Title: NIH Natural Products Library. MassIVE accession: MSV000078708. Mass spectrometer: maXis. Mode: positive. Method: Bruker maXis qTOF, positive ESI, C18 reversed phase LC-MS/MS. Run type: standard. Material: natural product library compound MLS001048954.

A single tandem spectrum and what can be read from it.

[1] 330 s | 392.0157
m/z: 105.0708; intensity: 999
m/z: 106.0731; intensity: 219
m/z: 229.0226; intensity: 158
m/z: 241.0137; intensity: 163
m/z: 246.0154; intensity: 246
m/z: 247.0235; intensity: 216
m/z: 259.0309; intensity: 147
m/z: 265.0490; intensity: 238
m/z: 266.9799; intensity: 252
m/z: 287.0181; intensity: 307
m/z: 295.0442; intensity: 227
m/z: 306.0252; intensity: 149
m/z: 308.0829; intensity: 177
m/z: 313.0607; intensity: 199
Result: The ion is best explained as C16H11FN3O4S2+.
Peak formulas, by exact mass: 266.9799: C11H7O4S2+ | 306.0252: C14H9FNO4S+ (loss of C2H2N2S) | 313.0607: C16H10FN2O4+ (loss of HNS2)
